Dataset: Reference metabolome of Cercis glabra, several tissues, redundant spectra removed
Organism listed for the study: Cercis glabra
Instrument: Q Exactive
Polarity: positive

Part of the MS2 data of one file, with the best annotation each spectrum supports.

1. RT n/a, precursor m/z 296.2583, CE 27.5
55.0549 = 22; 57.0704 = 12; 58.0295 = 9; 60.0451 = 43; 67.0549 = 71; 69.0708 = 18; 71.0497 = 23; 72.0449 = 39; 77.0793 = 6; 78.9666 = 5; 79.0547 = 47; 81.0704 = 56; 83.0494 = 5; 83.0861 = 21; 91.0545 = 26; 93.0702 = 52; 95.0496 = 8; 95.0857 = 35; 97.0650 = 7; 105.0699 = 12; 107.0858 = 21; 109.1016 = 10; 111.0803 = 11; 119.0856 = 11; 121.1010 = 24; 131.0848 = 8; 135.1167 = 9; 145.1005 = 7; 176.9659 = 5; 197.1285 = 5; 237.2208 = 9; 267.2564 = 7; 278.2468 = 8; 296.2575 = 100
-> Ion formula C18H34NO2+; adduct and structure open. Estimated probability 0.98.
Fragment ions: 296.2575 C18H34NO2+ (precursor); 278.2468 C18H32NO+ (loss of H2O); 237.2208 C16H29O+ (loss of C2H5NO); 145.1005 C11H13+; 135.1167 C10H15+; 131.0848 C10H11+; 121.1010 C9H13+; 119.0856 C9H11+; 111.0803 C7H11O+; 109.1016 C8H13+; 107.0858 C8H11+; 105.0699 C8H9+; 97.0650 C6H9O+; 95.0857 C7H11+; 95.0496 C6H7O+; 93.0702 C7H9+; 91.0545 C7H7+; 83.0861 C6H11+; 83.0494 C5H7O+; 81.0704 C6H9+; 79.0547 C6H7+; 72.0449 C3H6NO+; 71.0497 C4H7O+; 69.0708 C5H9+; 67.0549 C5H7+; 60.0451 C2H6NO+; 58.0295 C2H4NO+; 57.0704 C4H9+; 55.0549 C4H7+

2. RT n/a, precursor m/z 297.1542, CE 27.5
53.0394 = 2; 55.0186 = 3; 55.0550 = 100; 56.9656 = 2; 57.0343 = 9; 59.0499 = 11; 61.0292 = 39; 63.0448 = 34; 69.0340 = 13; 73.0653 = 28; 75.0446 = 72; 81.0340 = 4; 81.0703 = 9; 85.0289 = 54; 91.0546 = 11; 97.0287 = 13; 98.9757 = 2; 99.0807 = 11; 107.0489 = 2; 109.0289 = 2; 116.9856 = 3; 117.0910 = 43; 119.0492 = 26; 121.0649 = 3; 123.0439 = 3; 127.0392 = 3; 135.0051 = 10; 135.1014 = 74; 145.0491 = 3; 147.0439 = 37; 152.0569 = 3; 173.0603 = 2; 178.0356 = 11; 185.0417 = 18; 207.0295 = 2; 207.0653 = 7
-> Ion C12H25O8+, likely [M+H]+ of C12H24O8; structure open. Estimated probability 0.99.
Fragment ions: 147.0439 C9H7O2+; 135.1014 C6H15O3+; 119.0492 C8H7O+; 117.0910 C6H13O2+; 99.0807 C6H11O+; 97.0287 C5H5O2+; 91.0546 C7H7+; 85.0289 C4H5O2+; 81.0703 C6H9+; 81.0340 C5H5O+; 75.0446 C3H7O2+; 73.0653 C4H9O+; 69.0340 C4H5O+; 63.0448 C2H7O2+; 61.0292 C2H5O2+; 59.0499 C3H7O+; 57.0343 C3H5O+; 55.0550 C4H7+

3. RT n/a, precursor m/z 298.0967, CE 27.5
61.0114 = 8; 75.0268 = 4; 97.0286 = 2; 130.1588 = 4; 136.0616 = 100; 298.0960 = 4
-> [M+H]+ of C11H15N5O3S: 5'-methylthioadenosine, CSCC1OC(n2cnc3c(N)ncnc32)C(O)C1O. Likely class: 5'-deoxyribonucleosides. Estimated probability 0.96.
Fragment ions: 298.0960 C11H16N5O3S+ (precursor); 136.0616 C5H6N5+ protonated adenine; 75.0268 C3H7S+; 61.0114 C2H5S+
Possible structures for C11H15N5O3S [M+H]+ (probability): 5'-methylthioadenosine, CSCC1OC(n2cnc3c(N)ncnc32)C(O)C1O 96%; none of these 4%

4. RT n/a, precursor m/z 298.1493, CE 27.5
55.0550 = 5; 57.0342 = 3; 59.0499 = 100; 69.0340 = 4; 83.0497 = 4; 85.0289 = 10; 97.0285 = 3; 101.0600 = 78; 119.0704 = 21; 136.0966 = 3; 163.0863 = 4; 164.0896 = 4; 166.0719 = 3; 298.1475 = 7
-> Ion C11H24NO8+, likely [M+NH4]+ of C11H20O8; structure open. Estimated probability 0.95.
Fragment ions: 298.1475 C11H24NO8+ (precursor); 119.0704 C5H11O3+; 101.0600 C5H9O2+; 85.0289 C4H5O2+; 83.0497 C5H7O+; 59.0499 C3H7O+; 55.0550 C4H7+

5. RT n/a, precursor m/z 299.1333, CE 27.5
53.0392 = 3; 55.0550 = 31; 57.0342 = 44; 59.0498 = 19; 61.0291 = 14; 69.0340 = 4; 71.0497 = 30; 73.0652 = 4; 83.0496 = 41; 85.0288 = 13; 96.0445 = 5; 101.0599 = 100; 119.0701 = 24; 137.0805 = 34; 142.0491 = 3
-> Ion C11H23O9+, likely [M+H]+ of C11H22O9; structure open. Estimated probability 0.99.
Fragment ions: 137.0805 C5H13O4+; 119.0701 C5H11O3+; 101.0599 C5H9O2+; 85.0288 C4H5O2+; 83.0496 C5H7O+; 71.0497 C4H7O+; 61.0291 C2H5O2+; 59.0498 C3H7O+; 57.0342 C3H5O+; 55.0550 C4H7+
